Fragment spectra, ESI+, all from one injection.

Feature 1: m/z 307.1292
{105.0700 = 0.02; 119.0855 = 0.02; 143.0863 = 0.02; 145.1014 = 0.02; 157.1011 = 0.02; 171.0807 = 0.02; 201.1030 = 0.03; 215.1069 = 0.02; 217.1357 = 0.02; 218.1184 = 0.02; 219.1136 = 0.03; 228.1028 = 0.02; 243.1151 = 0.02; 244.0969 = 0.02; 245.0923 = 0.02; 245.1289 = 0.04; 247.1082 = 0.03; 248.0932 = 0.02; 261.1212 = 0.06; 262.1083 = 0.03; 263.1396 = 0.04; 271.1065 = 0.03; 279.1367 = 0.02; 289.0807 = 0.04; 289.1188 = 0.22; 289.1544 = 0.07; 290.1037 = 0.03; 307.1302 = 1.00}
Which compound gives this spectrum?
Ion formula C15H19N2O5+; adduct and structure open. tR 2.3 min.
Peaks: 105.0700 C8H9+; 119.0855 C9H11+ (C6H8N2O5 lost); 143.0863 C11H11+ (C4H8N2O5 lost); 145.1014 C11H13+ (C4H6N2O5 lost); 157.1011 C12H13+ (C3H6N2O5 lost); 171.0807 C12H11O+ (C3H8N2O4 lost); 201.1030 C12H13N2O+ (C3H6O4 lost); 215.1069 C14H15O2+ (CH4N2O3 lost); 218.1184 C13H16NO2+ (C2H3NO3 lost); 219.1136 C12H15N2O2+ (C3H4O3 lost); 228.1028 C14H14NO2+ (CH5NO3 lost); 244.0969 C14H14NO3+ (CH5NO2 lost); 245.0923 C13H13N2O3+ (C2H6O2 lost); 245.1289 C14H17N2O2+ (CH2O3 lost); 247.1082 C13H15N2O3+ (C2H4O2 lost); 262.1083 C14H16NO4+ (CH3NO lost); 263.1396 C14H19N2O3+ (CO2 lost); 289.1188 C15H17N2O4+ (H2O lost); 290.1037 C15H16NO5+ (NH3 lost); 307.1302 C15H19N2O5+ (precursor)

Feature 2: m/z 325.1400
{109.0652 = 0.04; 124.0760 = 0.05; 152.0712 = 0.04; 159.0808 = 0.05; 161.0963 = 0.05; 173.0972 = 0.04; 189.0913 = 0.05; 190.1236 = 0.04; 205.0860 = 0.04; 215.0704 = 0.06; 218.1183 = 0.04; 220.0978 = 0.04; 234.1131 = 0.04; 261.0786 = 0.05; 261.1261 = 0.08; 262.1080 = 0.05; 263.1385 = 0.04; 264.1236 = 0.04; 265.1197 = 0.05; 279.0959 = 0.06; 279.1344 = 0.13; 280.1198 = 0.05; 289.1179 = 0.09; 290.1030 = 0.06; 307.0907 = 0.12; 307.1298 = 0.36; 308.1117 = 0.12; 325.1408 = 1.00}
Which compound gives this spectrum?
Ion formula C15H21N2O6+; adduct and structure open. tR 2.3 min.
Peaks: 109.0652 C7H9O+; 124.0760 C7H10NO+; 152.0712 C8H10NO2+ (C7H11NO4 lost); 159.0808 C11H11O+ (C4H10N2O5 lost); 161.0963 C11H13O+ (C4H8N2O5 lost); 173.0972 C12H13O+ (C3H8N2O5 lost); 189.0913 C12H13O2+ (C3H8N2O4 lost); 190.1236 C12H16NO+ (C3H5NO5 lost); 205.0860 C12H13O3+ (C3H8N2O3 lost); 215.0704 C13H11O3+ (C2H10N2O3 lost); 218.1183 C13H16NO2+ (C2H5NO4 lost); 220.0978 C12H14NO3+ (C3H7NO3 lost); 234.1131 C13H16NO3+ (C2H5NO3 lost); 262.1080 C14H16NO4+ (CH5NO2 lost); 263.1385 C14H19N2O3+ (CH2O3 lost); 264.1236 C14H18NO4+ (CH3NO2 lost); 279.1344 C14H19N2O4+ (CH2O2 lost); 289.1179 C15H17N2O4+ (2 H2O lost); 290.1030 C15H16NO5+ (H2O + NH3 lost); 307.1298 C15H19N2O5+ (H2O lost); 325.1408 C15H21N2O6+ (precursor)

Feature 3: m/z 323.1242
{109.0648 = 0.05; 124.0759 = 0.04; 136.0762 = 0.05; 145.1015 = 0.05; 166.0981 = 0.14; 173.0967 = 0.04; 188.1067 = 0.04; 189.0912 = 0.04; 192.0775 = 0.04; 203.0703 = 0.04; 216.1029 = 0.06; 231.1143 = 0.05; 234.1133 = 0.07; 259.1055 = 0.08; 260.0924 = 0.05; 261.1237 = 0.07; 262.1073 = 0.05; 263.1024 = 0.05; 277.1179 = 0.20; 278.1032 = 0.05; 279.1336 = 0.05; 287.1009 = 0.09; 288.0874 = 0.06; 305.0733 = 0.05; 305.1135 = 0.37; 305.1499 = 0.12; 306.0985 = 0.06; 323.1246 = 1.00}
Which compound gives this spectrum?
Ion formula C15H19N2O6+; adduct and structure open. tR 2.3 min.
Peaks: 109.0648 C7H9O+; 124.0759 C7H10NO+ (C8H9NO5 lost); 136.0762 C8H10NO+ (C7H9NO5 lost); 145.1015 C11H13+ (C4H6N2O6 lost); 166.0981 C10H14O2+•; 173.0967 C12H13O+ (C3H6N2O5 lost); 188.1067 C12H14NO+ (C3H5NO5 lost); 189.0912 C12H13O2+ (C3H6N2O4 lost); 192.0775 C11H12O3+•; 203.0703 C12H11O3+ (C3H8N2O3 lost); 216.1029 C13H14NO2+ (C2H5NO4 lost); 234.1133 C13H16NO3+ (C2H3NO3 lost); 259.1055 C11H17NO6+•; 260.0924 C14H14NO4+ (CH5NO2 lost); 261.1237 C14H17N2O3+ (CH2O3 lost); 262.1073 C14H16NO4+ (CH3NO2 lost); 263.1024 C13H15N2O4+ (C2H4O2 lost); 277.1179 C14H17N2O4+ (CH2O2 lost); 278.1032 C14H16NO5+ (CH3NO lost); 279.1336 C14H19N2O4+ (CO2 lost); 288.0874 C15H14NO5+ (H2O + NH3 lost); 305.1135 C15H17N2O5+ (H2O lost); 306.0985 C15H16NO6+ (NH3 lost); 323.1246 C15H19N2O6+ (precursor)

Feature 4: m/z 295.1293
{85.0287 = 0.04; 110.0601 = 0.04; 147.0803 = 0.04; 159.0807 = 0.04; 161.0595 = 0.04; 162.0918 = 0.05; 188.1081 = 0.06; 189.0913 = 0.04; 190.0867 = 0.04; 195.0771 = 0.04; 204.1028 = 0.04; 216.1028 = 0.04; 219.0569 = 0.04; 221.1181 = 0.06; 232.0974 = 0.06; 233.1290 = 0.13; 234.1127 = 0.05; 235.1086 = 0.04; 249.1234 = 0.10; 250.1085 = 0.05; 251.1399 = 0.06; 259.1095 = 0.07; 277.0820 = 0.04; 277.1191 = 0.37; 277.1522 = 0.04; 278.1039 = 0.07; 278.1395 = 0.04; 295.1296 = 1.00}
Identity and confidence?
Ion formula C14H19N2O5+; adduct and structure open. tR 2.3 min.
Peaks: 85.0287 C4H5O2+; 110.0601 C6H8NO+ (C8H11NO4 lost); 147.0803 C10H11O+ (C4H8N2O4 lost); 159.0807 C11H11O+ (C3H8N2O4 lost); 161.0595 C10H9O2+ (C4H10N2O3 lost); 162.0918 C10H12NO+ (C4H7NO4 lost); 188.1081 C12H14NO+ (C2H5NO4 lost); 189.0913 C12H13O2+ (C2H6N2O3 lost); 190.0867 C11H12NO2+ (C3H7NO3 lost); 195.0771 C9H11N2O3+ (C5H8O2 lost); 204.1028 C12H14NO2+ (C2H5NO3 lost); 216.1028 C13H14NO2+ (CH5NO3 lost); 221.1181 C13H17O3+ (CH2N2O2 lost); 232.0974 C13H14NO3+ (CH5NO2 lost); 233.1290 C13H17N2O2+ (CH2O3 lost); 234.1127 C13H16NO3+ (CH3NO2 lost); 235.1086 C12H15N2O3+ (C2H4O2 lost); 249.1234 C13H17N2O3+ (CH2O2 lost); 250.1085 C13H16NO4+ (CH3NO lost); 251.1399 C13H19N2O3+ (CO2 lost); 277.1191 C14H17N2O4+ (H2O lost); 295.1296 C14H19N2O5+ (precursor)

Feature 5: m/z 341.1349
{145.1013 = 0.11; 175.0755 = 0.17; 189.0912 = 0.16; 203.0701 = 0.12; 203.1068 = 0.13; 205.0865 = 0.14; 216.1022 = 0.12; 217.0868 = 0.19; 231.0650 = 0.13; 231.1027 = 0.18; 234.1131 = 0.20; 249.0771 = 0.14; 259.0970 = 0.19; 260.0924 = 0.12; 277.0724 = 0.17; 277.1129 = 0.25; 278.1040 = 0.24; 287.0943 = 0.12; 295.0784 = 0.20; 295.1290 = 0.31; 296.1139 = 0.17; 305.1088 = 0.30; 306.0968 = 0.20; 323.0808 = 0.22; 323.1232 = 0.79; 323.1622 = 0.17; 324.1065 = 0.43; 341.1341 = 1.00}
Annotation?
Ion formula C15H21N2O7+; adduct and structure open. tR 2.4 min.
Peaks: 145.1013 C11H13+ (C4H8N2O7 lost); 175.0755 C11H11O2+ (C4H10N2O5 lost); 189.0912 C12H13O2+ (C3H8N2O5 lost); 203.0701 C12H11O3+ (C3H10N2O4 lost); 203.1068 C13H15O2+ (C2H6N2O5 lost); 205.0865 C12H13O3+ (C3H8N2O4 lost); 216.1022 C13H14NO2+ (C2H7NO5 lost); 217.0868 C13H13O3+ (C2H8N2O4 lost); 231.0650 C13H11O4+ (C2H10N2O3 lost); 231.1027 C14H15O3+ (CH6N2O4 lost); 234.1131 C13H16NO3+ (C2H5NO4 lost); 249.0771 C13H13O5+ (C2H8N2O2 lost); 260.0924 C14H14NO4+ (CH7NO3 lost); 295.1290 C14H19N2O5+ (CH2O2 lost); 296.1139 C14H18NO6+ (CH3NO lost); 306.0968 C15H16NO6+ (H2O + NH3 lost); 323.1232 C15H19N2O6+ (H2O lost); 341.1341 C15H21N2O7+ (precursor)

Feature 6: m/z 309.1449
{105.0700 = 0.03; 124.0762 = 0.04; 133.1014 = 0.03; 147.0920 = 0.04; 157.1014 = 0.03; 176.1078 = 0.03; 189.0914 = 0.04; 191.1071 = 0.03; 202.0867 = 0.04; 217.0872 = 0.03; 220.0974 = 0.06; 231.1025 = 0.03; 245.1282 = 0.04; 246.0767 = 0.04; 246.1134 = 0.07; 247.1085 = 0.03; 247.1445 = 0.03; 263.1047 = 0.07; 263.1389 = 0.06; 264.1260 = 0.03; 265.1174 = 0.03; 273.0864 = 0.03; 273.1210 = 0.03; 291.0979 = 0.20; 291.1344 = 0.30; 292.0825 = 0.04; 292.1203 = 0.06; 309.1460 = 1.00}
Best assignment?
Ion formula C15H21N2O5+; adduct and structure open. tR 2.4 min.
Peaks: 105.0700 C8H9+; 124.0762 C7H10NO+ (C8H11NO4 lost); 133.1014 C10H13+ (C5H8N2O5 lost); 147.0920 C9H11N2+ (C6H10O5 lost); 157.1014 C12H13+ (C3H8N2O5 lost); 176.1078 C11H14NO+ (C4H7NO4 lost); 189.0914 C12H13O2+ (C3H8N2O3 lost); 191.1071 C12H15O2+ (C3H6N2O3 lost); 202.0867 C12H12NO2+ (C3H9NO3 lost); 217.0872 C13H13O3+ (C2H8N2O2 lost); 220.0974 C12H14NO3+ (C3H7NO2 lost); 231.1025 C14H15O3+ (CH6N2O2 lost); 245.1282 C14H17N2O2+ (CH2O2 + H2O lost); 246.0767 C13H12NO4+ (C2H9NO lost); 246.1134 C14H16NO3+ (CH5NO2 lost); 247.1085 C13H15N2O3+ (C2H6O2 lost); 247.1445 C14H19N2O2+ (CH2O3 lost); 263.1389 C14H19N2O3+ (CH2O2 lost); 291.1344 C15H19N2O4+ (H2O lost); 309.1460 C15H21N2O5+ (precursor)

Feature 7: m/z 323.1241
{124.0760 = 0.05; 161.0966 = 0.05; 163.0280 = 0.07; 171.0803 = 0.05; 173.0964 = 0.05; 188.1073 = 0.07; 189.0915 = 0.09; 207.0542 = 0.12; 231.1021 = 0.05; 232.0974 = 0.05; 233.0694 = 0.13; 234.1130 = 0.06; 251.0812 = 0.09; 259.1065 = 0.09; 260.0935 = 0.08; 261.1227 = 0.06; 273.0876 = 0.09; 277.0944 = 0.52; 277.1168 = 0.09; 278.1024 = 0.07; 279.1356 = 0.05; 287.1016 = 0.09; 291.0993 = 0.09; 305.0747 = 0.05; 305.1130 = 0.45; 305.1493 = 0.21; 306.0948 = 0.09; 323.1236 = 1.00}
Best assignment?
Ion formula C15H19N2O6+; adduct and structure open. tR 2.4 min.
Peaks: 124.0760 C7H10NO+ (C8H9NO5 lost); 161.0966 C11H13O+ (C4H6N2O5 lost); 171.0803 C12H11O+ (C3H8N2O5 lost); 173.0964 C12H13O+ (C3H6N2O5 lost); 188.1073 C12H14NO+ (C3H5NO5 lost); 189.0915 C12H13O2+ (C3H6N2O4 lost); 231.1021 C14H15O3+ (CH4N2O3 lost); 232.0974 C13H14NO3+ (C2H5NO3 lost); 233.0694 C12H11NO4+•; 234.1130 C13H16NO3+ (C2H3NO3 lost); 251.0812 C15H11N2O2+ (H8O4 lost); 273.0876 C14H13N2O4+ (CH6O2 lost); 277.0944 C14H15NO5+•; 278.1024 C14H16NO5+ (CH3NO lost); 305.1130 C15H17N2O5+ (H2O lost); 323.1236 C15H19N2O6+ (precursor)

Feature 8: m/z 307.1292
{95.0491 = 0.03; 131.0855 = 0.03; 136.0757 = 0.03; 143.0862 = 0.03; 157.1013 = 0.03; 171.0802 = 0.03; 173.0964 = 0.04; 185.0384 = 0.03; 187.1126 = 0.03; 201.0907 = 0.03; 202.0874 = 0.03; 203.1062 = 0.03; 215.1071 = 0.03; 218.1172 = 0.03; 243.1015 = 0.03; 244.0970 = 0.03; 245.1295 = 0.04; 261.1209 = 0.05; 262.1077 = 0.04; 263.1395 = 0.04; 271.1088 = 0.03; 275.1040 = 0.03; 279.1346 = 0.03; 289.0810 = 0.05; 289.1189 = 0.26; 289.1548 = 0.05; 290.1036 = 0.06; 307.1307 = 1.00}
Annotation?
Ion formula C15H19N2O5+; adduct and structure open. tR 2.4 min.
Peaks: 95.0491 C6H7O+; 131.0855 C10H11+ (C5H8N2O5 lost); 136.0757 C8H10NO+ (C7H9NO4 lost); 143.0862 C11H11+ (C4H8N2O5 lost); 157.1013 C12H13+ (C3H6N2O5 lost); 171.0802 C12H11O+ (C3H8N2O4 lost); 173.0964 C12H13O+ (C3H6N2O4 lost); 187.1126 C13H15O+ (C2H4N2O4 lost); 201.0907 C13H13O2+ (C2H6N2O3 lost); 202.0874 C12H12NO2+ (C3H7NO3 lost); 203.1062 C13H15O2+ (C2H4N2O3 lost); 215.1071 C14H15O2+ (CH4N2O3 lost); 218.1172 C13H16NO2+ (C2H3NO3 lost); 244.0970 C14H14NO3+ (CH5NO2 lost); 245.1295 C14H17N2O2+ (CH2O3 lost); 262.1077 C14H16NO4+ (CH3NO lost); 263.1395 C14H19N2O3+ (CO2 lost); 271.1088 C15H15N2O3+ (2 H2O lost); 275.1040 C14H15N2O4+ (CH4O lost); 279.1346 C14H19N2O4+ (CO lost); 289.1189 C15H17N2O4+ (H2O lost); 290.1036 C15H16NO5+ (NH3 lost); 307.1307 C15H19N2O5+ (precursor)

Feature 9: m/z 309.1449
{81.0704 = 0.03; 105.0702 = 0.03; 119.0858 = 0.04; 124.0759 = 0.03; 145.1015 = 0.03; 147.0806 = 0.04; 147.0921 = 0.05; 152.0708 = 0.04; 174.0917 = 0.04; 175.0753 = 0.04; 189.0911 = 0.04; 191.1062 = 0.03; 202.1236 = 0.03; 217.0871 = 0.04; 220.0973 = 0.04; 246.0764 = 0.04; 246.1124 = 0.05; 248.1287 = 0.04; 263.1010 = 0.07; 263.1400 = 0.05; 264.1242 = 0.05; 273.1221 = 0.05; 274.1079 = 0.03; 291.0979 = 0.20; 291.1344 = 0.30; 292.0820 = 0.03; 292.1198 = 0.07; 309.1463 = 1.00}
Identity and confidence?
Ion formula C15H21N2O5+; adduct and structure open. tR 2.5 min.
Peaks: 81.0704 C6H9+; 105.0702 C8H9+; 119.0858 C9H11+ (C6H10N2O5 lost); 124.0759 C7H10NO+ (C8H11NO4 lost); 145.1015 C11H13+ (C4H8N2O5 lost); 147.0806 C10H11O+ (C5H10N2O4 lost); 147.0921 C9H11N2+ (C6H10O5 lost); 152.0708 C8H10NO2+ (C7H11NO3 lost); 174.0917 C11H12NO+ (C4H9NO4 lost); 175.0753 C11H11O2+ (C4H10N2O3 lost); 189.0911 C12H13O2+ (C3H8N2O3 lost); 191.1062 C12H15O2+ (C3H6N2O3 lost); 202.1236 C13H16NO+ (C2H5NO4 lost); 217.0871 C13H13O3+ (C2H8N2O2 lost); 220.0973 C12H14NO3+ (C3H7NO2 lost); 246.0764 C13H12NO4+ (C2H9NO lost); 246.1124 C14H16NO3+ (CH5NO2 lost); 248.1287 C14H18NO3+ (CH3NO2 lost); 263.1400 C14H19N2O3+ (CH2O2 lost); 264.1242 C14H18NO4+ (CH3NO lost); 274.1079 C15H16NO4+ (H2O + NH3 lost); 291.1344 C15H19N2O4+ (H2O lost); 309.1463 C15H21N2O5+ (precursor)

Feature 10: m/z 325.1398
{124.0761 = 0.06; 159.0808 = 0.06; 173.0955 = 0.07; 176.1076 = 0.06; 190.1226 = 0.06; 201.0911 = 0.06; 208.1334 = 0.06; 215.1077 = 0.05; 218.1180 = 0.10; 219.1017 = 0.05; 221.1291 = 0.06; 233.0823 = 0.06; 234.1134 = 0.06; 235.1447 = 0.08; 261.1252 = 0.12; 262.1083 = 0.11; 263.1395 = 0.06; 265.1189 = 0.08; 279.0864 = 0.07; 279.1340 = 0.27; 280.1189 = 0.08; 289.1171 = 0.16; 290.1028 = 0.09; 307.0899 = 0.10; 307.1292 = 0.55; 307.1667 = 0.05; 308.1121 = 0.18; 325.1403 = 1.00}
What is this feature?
Ion formula C15H21N2O6+; adduct and structure open. tR 2.5 min.
Peaks: 124.0761 C7H10NO+; 159.0808 C11H11O+ (C4H10N2O5 lost); 173.0955 C12H13O+ (C3H8N2O5 lost); 176.1076 C11H14NO+ (C4H7NO5 lost); 190.1226 C12H16NO+ (C3H5NO5 lost); 201.0911 C13H13O2+ (C2H8N2O4 lost); 208.1334 C12H18NO2+ (C3H3NO4 lost); 215.1077 C14H15O2+ (CH6N2O4 lost); 218.1180 C13H16NO2+ (C2H5NO4 lost); 219.1017 C13H15O3+ (C2H6N2O3 lost); 221.1291 C12H17N2O2+ (C3H4O4 lost); 234.1134 C13H16NO3+ (C2H5NO3 lost); 235.1447 C13H19N2O2+ (C2H2O4 lost); 262.1083 C14H16NO4+ (CH5NO2 lost); 263.1395 C14H19N2O3+ (CH2O3 lost); 265.1189 C13H17N2O4+ (C2H4O2 lost); 279.0864 C14H15O6+ (CH6N2 lost); 279.1340 C14H19N2O4+ (CH2O2 lost); 280.1189 C14H18NO5+ (CH3NO lost); 290.1028 C15H16NO5+ (H2O + NH3 lost); 307.1292 C15H19N2O5+ (H2O lost); 325.1403 C15H21N2O6+ (precursor)

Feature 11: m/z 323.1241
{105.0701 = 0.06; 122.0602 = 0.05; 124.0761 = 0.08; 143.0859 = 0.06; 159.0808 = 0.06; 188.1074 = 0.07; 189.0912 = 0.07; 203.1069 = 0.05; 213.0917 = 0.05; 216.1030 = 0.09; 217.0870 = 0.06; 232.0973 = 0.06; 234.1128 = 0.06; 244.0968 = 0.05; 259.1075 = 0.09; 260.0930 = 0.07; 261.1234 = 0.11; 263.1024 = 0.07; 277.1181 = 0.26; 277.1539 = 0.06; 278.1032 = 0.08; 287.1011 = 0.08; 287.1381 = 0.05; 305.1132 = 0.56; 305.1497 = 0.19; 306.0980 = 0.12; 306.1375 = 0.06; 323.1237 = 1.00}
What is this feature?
Ion formula C15H19N2O6+; adduct and structure open. tR 2.5 min.
Peaks: 105.0701 C8H9+; 122.0602 C7H8NO+; 124.0761 C7H10NO+ (C8H9NO5 lost); 143.0859 C11H11+ (C4H8N2O6 lost); 159.0808 C11H11O+ (C4H8N2O5 lost); 188.1074 C12H14NO+ (C3H5NO5 lost); 189.0912 C12H13O2+ (C3H6N2O4 lost); 203.1069 C13H15O2+ (C2H4N2O4 lost); 213.0917 C14H13O2+ (CH6N2O4 lost); 216.1030 C13H14NO2+ (C2H5NO4 lost); 217.0870 C13H13O3+ (C2H6N2O3 lost); 232.0973 C13H14NO3+ (C2H5NO3 lost); 234.1128 C13H16NO3+ (C2H3NO3 lost); 244.0968 C14H14NO3+ (CH5NO3 lost); 259.1075 C14H15N2O3+ (CH2O2 + H2O lost); 260.0930 C14H14NO4+ (CH5NO2 lost); 261.1234 C14H17N2O3+ (CH2O3 lost); 263.1024 C13H15N2O4+ (C2H4O2 lost); 277.1181 C14H17N2O4+ (CH2O2 lost); 278.1032 C14H16NO5+ (CH3NO lost); 305.1132 C15H17N2O5+ (H2O lost); 306.0980 C15H16NO6+ (NH3 lost); 323.1237 C15H19N2O6+ (precursor)

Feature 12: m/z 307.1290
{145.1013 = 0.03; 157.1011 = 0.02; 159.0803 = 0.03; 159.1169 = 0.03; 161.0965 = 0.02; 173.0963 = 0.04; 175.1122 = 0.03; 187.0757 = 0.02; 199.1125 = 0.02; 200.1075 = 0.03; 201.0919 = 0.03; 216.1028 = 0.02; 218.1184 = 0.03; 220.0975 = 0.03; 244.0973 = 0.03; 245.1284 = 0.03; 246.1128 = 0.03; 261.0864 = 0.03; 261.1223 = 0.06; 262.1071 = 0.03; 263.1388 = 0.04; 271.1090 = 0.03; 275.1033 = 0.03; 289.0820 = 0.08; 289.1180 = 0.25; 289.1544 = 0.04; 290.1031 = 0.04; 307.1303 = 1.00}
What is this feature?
Ion formula C15H19N2O5+; adduct and structure open. tR 2.5 min.
Peaks: 145.1013 C11H13+ (C4H6N2O5 lost); 157.1011 C12H13+ (C3H6N2O5 lost); 159.0803 C11H11O+ (C4H8N2O4 lost); 159.1169 C12H15+ (C3H4N2O5 lost); 161.0965 C11H13O+ (C4H6N2O4 lost); 173.0963 C12H13O+ (C3H6N2O4 lost); 175.1122 C12H15O+ (C3H4N2O4 lost); 187.0757 C12H11O2+ (C3H8N2O3 lost); 199.1125 C14H15O+ (CH4N2O4 lost); 200.1075 C13H14NO+ (C2H5NO4 lost); 201.0919 C13H13O2+ (C2H6N2O3 lost); 216.1028 C13H14NO2+ (C2H5NO3 lost); 218.1184 C13H16NO2+ (C2H3NO3 lost); 220.0975 C12H14NO3+ (C3H5NO2 lost); 244.0973 C14H14NO3+ (CH5NO2 lost); 245.1284 C14H17N2O2+ (CH2O3 lost); 246.1128 C14H16NO3+ (CH3NO2 lost); 261.0864 C13H13N2O4+ (C2H6O lost); 262.1071 C14H16NO4+ (CH3NO lost); 263.1388 C14H19N2O3+ (CO2 lost); 271.1090 C15H15N2O3+ (2 H2O lost); 275.1033 C14H15N2O4+ (CH4O lost); 289.1180 C15H17N2O4+ (H2O lost); 290.1031 C15H16NO5+ (NH3 lost); 307.1303 C15H19N2O5+ (precursor)

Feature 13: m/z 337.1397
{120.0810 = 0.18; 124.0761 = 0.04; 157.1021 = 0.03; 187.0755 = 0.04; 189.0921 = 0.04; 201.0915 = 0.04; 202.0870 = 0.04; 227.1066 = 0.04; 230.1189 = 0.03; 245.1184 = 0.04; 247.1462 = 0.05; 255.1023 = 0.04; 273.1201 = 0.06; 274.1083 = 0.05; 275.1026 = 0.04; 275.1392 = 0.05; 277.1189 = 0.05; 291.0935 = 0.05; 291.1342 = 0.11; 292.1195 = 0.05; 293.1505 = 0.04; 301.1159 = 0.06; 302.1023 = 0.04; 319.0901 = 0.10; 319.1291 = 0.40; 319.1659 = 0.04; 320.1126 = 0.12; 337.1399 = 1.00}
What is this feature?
Ion formula C16H21N2O6+; adduct and structure open. tR 2.5 min.
Peaks: 120.0810 C8H10N+; 124.0761 C7H10NO+; 157.1021 C12H13+ (C4H8N2O6 lost); 187.0755 C12H11O2+ (C4H10N2O4 lost); 189.0921 C12H13O2+ (C4H8N2O4 lost); 201.0915 C13H13O2+ (C3H8N2O4 lost); 202.0870 C12H12NO2+ (C4H9NO4 lost); 227.1066 C15H15O2+ (CH6N2O4 lost); 230.1189 C14H16NO2+ (C2H5NO4 lost); 245.1184 C15H17O3+ (CH4N2O3 lost); 273.1201 C12H19NO6+•; 274.1083 C15H16NO4+ (CH5NO2 lost); 275.1026 C14H15N2O4+ (C2H6O2 lost); 275.1392 C15H19N2O3+ (CH2O3 lost); 277.1189 C14H17N2O4+ (C2H4O2 lost); 291.1342 C15H19N2O4+ (CH2O2 lost); 293.1505 C15H21N2O4+ (CO2 lost); 302.1023 C16H16NO5+ (H2O + NH3 lost); 319.1291 C16H19N2O5+ (H2O lost); 320.1126 C16H18NO6+ (NH3 lost); 337.1399 C16H21N2O6+ (precursor)

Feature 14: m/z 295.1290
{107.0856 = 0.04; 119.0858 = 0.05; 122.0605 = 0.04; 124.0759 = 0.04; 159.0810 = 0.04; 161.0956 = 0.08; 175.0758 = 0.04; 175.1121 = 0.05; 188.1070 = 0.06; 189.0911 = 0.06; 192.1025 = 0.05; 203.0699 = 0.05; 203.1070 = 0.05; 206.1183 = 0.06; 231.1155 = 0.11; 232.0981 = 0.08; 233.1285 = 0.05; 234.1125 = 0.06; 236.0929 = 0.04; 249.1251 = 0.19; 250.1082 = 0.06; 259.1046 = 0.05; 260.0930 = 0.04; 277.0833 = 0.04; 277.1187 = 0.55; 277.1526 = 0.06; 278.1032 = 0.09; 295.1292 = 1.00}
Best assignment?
Ion formula C14H19N2O5+; adduct and structure open. tR 2.6 min.
Peaks: 107.0856 C8H11+ (C6H8N2O5 lost); 119.0858 C9H11+ (C5H8N2O5 lost); 122.0605 C7H8NO+ (C7H11NO4 lost); 124.0759 C7H10NO+ (C7H9NO4 lost); 159.0810 C11H11O+ (C3H8N2O4 lost); 161.0956 C11H13O+ (C3H6N2O4 lost); 175.0758 C11H11O2+ (C3H8N2O3 lost); 175.1121 C12H15O+ (C2H4N2O4 lost); 188.1070 C12H14NO+ (C2H5NO4 lost); 189.0911 C12H13O2+ (C2H6N2O3 lost); 192.1025 C11H14NO2+ (C3H5NO3 lost); 203.0699 C12H11O3+ (C2H8N2O2 lost); 203.1070 C13H15O2+ (CH4N2O3 lost); 206.1183 C12H16NO2+ (C2H3NO3 lost); 232.0981 C13H14NO3+ (CH5NO2 lost); 233.1285 C13H17N2O2+ (CH2O3 lost); 234.1125 C13H16NO3+ (CH3NO2 lost); 236.0929 C12H14NO4+ (C2H5NO lost); 250.1082 C13H16NO4+ (CH3NO lost); 260.0930 C14H14NO4+ (H2O + NH3 lost); 277.1187 C14H17N2O4+ (H2O lost); 278.1032 C14H16NO5+ (NH3 lost); 295.1292 C14H19N2O5+ (precursor)

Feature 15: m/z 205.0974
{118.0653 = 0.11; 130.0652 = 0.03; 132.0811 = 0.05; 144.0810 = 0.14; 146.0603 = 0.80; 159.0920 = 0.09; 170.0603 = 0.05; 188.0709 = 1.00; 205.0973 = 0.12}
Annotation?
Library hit: Tryptophan; C11H12N2O2; [M+H]+; NC(Cc1c[nH]c2ccccc12)C(=O)O. The spectrum does not separate it from O=C(O)CNCc1c[nH]c2ccccc12. tR 2.6 min.
Peaks: 118.0653 C8H8N+ (C3H5NO2 lost); 130.0652 C9H8N+ (C2H5NO2 lost); 132.0811 C9H10N+ (C2H3NO2 lost); 144.0810 C10H10N+ (CH3NO2 lost); 146.0603 C9H8NO+ (C2H5NO lost); 159.0920 C10H11N2+ (CH2O2 lost); 170.0603 C11H8NO+ (H2O + NH3 lost); 188.0709 C11H10NO2+ (NH3 lost); 205.0973 C11H13N2O2+ (precursor)

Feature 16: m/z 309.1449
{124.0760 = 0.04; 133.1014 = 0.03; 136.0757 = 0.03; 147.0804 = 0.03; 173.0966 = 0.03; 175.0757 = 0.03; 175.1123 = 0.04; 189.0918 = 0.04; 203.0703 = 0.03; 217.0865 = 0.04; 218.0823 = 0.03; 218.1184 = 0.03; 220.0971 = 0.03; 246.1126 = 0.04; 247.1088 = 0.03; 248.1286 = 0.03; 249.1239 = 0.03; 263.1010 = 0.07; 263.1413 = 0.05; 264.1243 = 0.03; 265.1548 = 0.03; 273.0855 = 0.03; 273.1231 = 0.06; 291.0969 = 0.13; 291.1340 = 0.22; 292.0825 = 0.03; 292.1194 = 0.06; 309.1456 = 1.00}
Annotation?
Ion formula C15H21N2O5+; adduct and structure open. tR 2.6 min.
Peaks: 124.0760 C7H10NO+ (C8H11NO4 lost); 133.1014 C10H13+ (C5H8N2O5 lost); 136.0757 C8H10NO+ (C7H11NO4 lost); 147.0804 C10H11O+ (C5H10N2O4 lost); 173.0966 C12H13O+ (C3H8N2O4 lost); 175.0757 C11H11O2+ (C4H10N2O3 lost); 175.1123 C12H15O+ (C3H6N2O4 lost); 189.0918 C12H13O2+ (C3H8N2O3 lost); 203.0703 C12H11O3+ (C3H10N2O2 lost); 217.0865 C13H13O3+ (C2H8N2O2 lost); 218.0823 C12H12NO3+ (C3H9NO2 lost); 218.1184 C13H16NO2+ (C2H5NO3 lost); 220.0971 C12H14NO3+ (C3H7NO2 lost); 246.1126 C14H16NO3+ (CH5NO2 lost); 247.1088 C13H15N2O3+ (C2H6O2 lost); 248.1286 C14H18NO3+ (CH3NO2 lost); 249.1239 C13H17N2O3+ (C2H4O2 lost); 264.1243 C14H18NO4+ (CH3NO lost); 265.1548 C14H21N2O3+ (CO2 lost); 273.1231 C15H17N2O3+ (2 H2O lost); 291.1340 C15H19N2O4+ (H2O lost); 309.1456 C15H21N2O5+ (precursor)

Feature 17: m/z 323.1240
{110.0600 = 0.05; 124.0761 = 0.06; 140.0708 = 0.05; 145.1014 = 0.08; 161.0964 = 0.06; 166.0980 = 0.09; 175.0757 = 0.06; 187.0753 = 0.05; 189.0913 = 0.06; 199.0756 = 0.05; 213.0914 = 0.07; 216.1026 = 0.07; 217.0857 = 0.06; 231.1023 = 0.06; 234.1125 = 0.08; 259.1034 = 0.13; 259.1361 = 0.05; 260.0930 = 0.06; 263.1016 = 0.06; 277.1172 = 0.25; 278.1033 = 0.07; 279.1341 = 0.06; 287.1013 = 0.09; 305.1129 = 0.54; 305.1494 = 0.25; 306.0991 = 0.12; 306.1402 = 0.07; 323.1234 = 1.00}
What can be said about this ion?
Ion formula C15H19N2O6+; adduct and structure open. tR 2.6 min.
Peaks: 110.0600 C6H8NO+; 124.0761 C7H10NO+ (C8H9NO5 lost); 140.0708 C7H10NO2+ (C8H9NO4 lost); 145.1014 C11H13+ (C4H6N2O6 lost); 161.0964 C11H13O+ (C4H6N2O5 lost); 175.0757 C11H11O2+ (C4H8N2O4 lost); 187.0753 C12H11O2+ (C3H8N2O4 lost); 189.0913 C12H13O2+ (C3H6N2O4 lost); 199.0756 C13H11O2+ (C2H8N2O4 lost); 213.0914 C14H13O2+ (CH6N2O4 lost); 216.1026 C13H14NO2+ (C2H5NO4 lost); 217.0857 C13H13O3+ (C2H6N2O3 lost); 231.1023 C14H15O3+ (CH4N2O3 lost); 234.1125 C13H16NO3+ (C2H3NO3 lost); 260.0930 C14H14NO4+ (CH5NO2 lost); 278.1033 C14H16NO5+ (CH3NO lost); 279.1341 C14H19N2O4+ (CO2 lost); 305.1129 C15H17N2O5+ (H2O lost); 323.1234 C15H19N2O6+ (precursor)

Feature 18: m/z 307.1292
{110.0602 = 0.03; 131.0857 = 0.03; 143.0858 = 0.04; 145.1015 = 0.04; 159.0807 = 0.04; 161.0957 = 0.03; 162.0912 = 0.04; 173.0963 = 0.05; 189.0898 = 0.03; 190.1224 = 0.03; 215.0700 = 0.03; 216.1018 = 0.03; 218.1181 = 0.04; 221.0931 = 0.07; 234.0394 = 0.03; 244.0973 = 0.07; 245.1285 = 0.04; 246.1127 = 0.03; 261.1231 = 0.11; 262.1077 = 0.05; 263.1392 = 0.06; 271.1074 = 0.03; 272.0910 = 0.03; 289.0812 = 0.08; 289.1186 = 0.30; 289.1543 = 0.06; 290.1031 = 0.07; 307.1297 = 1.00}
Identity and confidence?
Ion formula C15H19N2O5+; adduct and structure open. tR 2.6 min.
Peaks: 110.0602 C6H8NO+ (C9H11NO4 lost); 131.0857 C10H11+ (C5H8N2O5 lost); 143.0858 C11H11+ (C4H8N2O5 lost); 145.1015 C11H13+ (C4H6N2O5 lost); 159.0807 C11H11O+ (C4H8N2O4 lost); 161.0957 C11H13O+ (C4H6N2O4 lost); 162.0912 C10H12NO+ (C5H7NO4 lost); 173.0963 C12H13O+ (C3H6N2O4 lost); 190.1224 C12H16NO+ (C3H3NO4 lost); 215.0700 C13H11O3+ (C2H8N2O2 lost); 216.1018 C13H14NO2+ (C2H5NO3 lost); 218.1181 C13H16NO2+ (C2H3NO3 lost); 221.0931 C11H13N2O3+ (C4H6O2 lost); 234.0394 C11H8NO5+ (C4H11N lost); 244.0973 C14H14NO3+ (CH5NO2 lost); 245.1285 C14H17N2O2+ (CH2O3 lost); 246.1127 C14H16NO3+ (CH3NO2 lost); 261.1231 C14H17N2O3+ (CH2O2 lost); 262.1077 C14H16NO4+ (CH3NO lost); 263.1392 C14H19N2O3+ (CO2 lost); 271.1074 C15H15N2O3+ (2 H2O lost); 289.1186 C15H17N2O4+ (H2O lost); 290.1031 C15H16NO5+ (NH3 lost); 307.1297 C15H19N2O5+ (precursor)

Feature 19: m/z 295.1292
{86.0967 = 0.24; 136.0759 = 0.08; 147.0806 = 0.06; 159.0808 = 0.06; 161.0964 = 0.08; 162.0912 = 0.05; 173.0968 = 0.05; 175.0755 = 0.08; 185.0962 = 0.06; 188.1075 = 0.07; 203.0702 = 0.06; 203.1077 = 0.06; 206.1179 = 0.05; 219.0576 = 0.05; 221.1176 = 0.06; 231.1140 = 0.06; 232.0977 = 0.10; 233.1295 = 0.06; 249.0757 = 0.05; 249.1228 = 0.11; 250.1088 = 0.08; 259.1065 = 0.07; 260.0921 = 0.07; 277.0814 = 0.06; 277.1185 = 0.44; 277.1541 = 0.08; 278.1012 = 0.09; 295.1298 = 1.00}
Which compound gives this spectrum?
Ion formula C14H19N2O5+; adduct and structure open. tR 2.7 min.
Peaks: 86.0967 C5H12N+; 136.0759 C8H10NO+ (C6H9NO4 lost); 147.0806 C10H11O+ (C4H8N2O4 lost); 159.0808 C11H11O+ (C3H8N2O4 lost); 161.0964 C11H13O+ (C3H6N2O4 lost); 162.0912 C10H12NO+ (C4H7NO4 lost); 173.0968 C12H13O+ (C2H6N2O4 lost); 175.0755 C11H11O2+ (C3H8N2O3 lost); 185.0962 C13H13O+ (CH6N2O4 lost); 188.1075 C12H14NO+ (C2H5NO4 lost); 203.0702 C12H11O3+ (C2H8N2O2 lost); 203.1077 C13H15O2+ (CH4N2O3 lost); 206.1179 C12H16NO2+ (C2H3NO3 lost); 221.1176 C13H17O3+ (CH2N2O2 lost); 231.1140 C13H15N2O2+ (CH2O2 + H2O lost); 232.0977 C13H14NO3+ (CH5NO2 lost); 233.1295 C13H17N2O2+ (CH2O3 lost); 249.0757 C13H13O5+ (CH6N2 lost); 249.1228 C13H17N2O3+ (CH2O2 lost); 260.0921 C14H14NO4+ (H2O + NH3 lost); 277.1185 C14H17N2O4+ (H2O lost); 295.1298 C14H19N2O5+ (precursor)

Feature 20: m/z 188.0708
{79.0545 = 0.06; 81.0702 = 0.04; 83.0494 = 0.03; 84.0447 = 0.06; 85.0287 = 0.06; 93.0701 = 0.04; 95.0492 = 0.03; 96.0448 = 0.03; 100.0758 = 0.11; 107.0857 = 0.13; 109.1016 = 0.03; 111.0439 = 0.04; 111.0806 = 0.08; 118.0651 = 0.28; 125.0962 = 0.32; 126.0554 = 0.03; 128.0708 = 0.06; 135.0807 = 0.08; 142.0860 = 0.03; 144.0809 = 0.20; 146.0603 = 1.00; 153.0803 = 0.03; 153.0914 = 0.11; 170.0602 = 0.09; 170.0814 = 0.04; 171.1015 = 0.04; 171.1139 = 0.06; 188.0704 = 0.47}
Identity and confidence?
Ion formula C11H10NO2+; adduct and structure open. May be an in-source fragment. tR 2.7 min.
Peaks: 79.0545 C6H7+ (C5H3NO2 lost); 84.0447 C4H6NO+ (C7H4O lost); 85.0287 C4H5O2+ (C7H5N lost); 118.0651 C8H8N+ (C3H2O2 lost); 144.0809 C10H10N+ (CO2 lost); 146.0603 C9H8NO+ (C2H2O lost); 170.0602 C11H8NO+ (H2O lost); 188.0704 C11H10NO2+ (precursor)

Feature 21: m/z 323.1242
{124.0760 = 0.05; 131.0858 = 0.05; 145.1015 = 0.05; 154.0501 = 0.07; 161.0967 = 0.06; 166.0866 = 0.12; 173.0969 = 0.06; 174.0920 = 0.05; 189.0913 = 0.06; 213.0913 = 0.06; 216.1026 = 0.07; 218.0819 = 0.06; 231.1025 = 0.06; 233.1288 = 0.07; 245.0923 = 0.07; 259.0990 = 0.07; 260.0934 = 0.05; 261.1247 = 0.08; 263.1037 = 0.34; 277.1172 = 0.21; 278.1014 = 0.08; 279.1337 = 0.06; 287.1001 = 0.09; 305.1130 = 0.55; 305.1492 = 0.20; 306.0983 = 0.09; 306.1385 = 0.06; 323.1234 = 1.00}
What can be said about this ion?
Ion formula C15H19N2O6+; adduct and structure open. tR 2.7 min.
Peaks: 124.0760 C7H10NO+ (C8H9NO5 lost); 131.0858 C10H11+ (C5H8N2O6 lost); 145.1015 C11H13+ (C4H6N2O6 lost); 154.0501 C7H8NO3+ (C8H11NO3 lost); 161.0967 C11H13O+ (C4H6N2O5 lost); 166.0866 C9H12NO2+ (C6H7NO4 lost); 173.0969 C12H13O+ (C3H6N2O5 lost); 174.0920 C11H12NO+ (C4H7NO5 lost); 189.0913 C12H13O2+ (C3H6N2O4 lost); 213.0913 C14H13O2+ (CH6N2O4 lost); 216.1026 C13H14NO2+ (C2H5NO4 lost); 218.0819 C12H12NO3+ (C3H7NO3 lost); 231.1025 C14H15O3+ (CH4N2O3 lost); 233.1288 C13H17N2O2+ (C2H2O4 lost); 245.0923 C13H13N2O3+ (C2H6O3 lost); 261.1247 C14H17N2O3+ (CH2O3 lost); 263.1037 C13H15N2O4+ (C2H4O2 lost); 279.1337 C14H19N2O4+ (CO2 lost); 305.1130 C15H17N2O5+ (H2O lost); 306.0983 C15H16NO6+ (NH3 lost); 323.1234 C15H19N2O6+ (precursor)

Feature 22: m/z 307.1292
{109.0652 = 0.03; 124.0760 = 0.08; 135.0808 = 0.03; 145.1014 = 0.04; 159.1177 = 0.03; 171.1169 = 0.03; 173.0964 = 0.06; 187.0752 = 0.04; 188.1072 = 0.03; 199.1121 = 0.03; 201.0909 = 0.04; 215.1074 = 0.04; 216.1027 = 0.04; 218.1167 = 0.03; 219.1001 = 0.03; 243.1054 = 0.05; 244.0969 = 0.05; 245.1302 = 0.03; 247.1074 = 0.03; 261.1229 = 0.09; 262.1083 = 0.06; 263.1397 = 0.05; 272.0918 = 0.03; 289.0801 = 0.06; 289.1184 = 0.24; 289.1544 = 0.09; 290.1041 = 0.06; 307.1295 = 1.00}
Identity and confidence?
Ion formula C15H19N2O5+; adduct and structure open. tR 2.7 min.
Peaks: 109.0652 C7H9O+ (C8H10N2O4 lost); 124.0760 C7H10NO+ (C8H9NO4 lost); 135.0808 C9H11O+ (C6H8N2O4 lost); 145.1014 C11H13+ (C4H6N2O5 lost); 159.1177 C12H15+ (C3H4N2O5 lost); 171.1169 C13H15+ (C2H4N2O5 lost); 173.0964 C12H13O+ (C3H6N2O4 lost); 187.0752 C12H11O2+ (C3H8N2O3 lost); 188.1072 C12H14NO+ (C3H5NO4 lost); 199.1121 C14H15O+ (CH4N2O4 lost); 201.0909 C13H13O2+ (C2H6N2O3 lost); 215.1074 C14H15O2+ (CH4N2O3 lost); 216.1027 C13H14NO2+ (C2H5NO3 lost); 244.0969 C14H14NO3+ (CH5NO2 lost); 247.1074 C13H15N2O3+ (C2H4O2 lost); 261.1229 C14H17N2O3+ (CH2O2 lost); 262.1083 C14H16NO4+ (CH3NO lost); 263.1397 C14H19N2O3+ (CO2 lost); 272.0918 C15H14NO4+ (H2O + NH3 lost); 289.1184 C15H17N2O4+ (H2O lost); 307.1295 C15H19N2O5+ (precursor)

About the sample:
Source given for the study: environmental samples
Acquired on: Q Exactive
Study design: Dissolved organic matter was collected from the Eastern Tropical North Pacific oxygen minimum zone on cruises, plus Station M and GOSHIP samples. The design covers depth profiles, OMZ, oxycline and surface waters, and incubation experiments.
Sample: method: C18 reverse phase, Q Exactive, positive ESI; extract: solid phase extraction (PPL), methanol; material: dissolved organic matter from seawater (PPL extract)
Data set: Lab ETNP 2017 and 2018
Tags: DOM, marine metabolomes
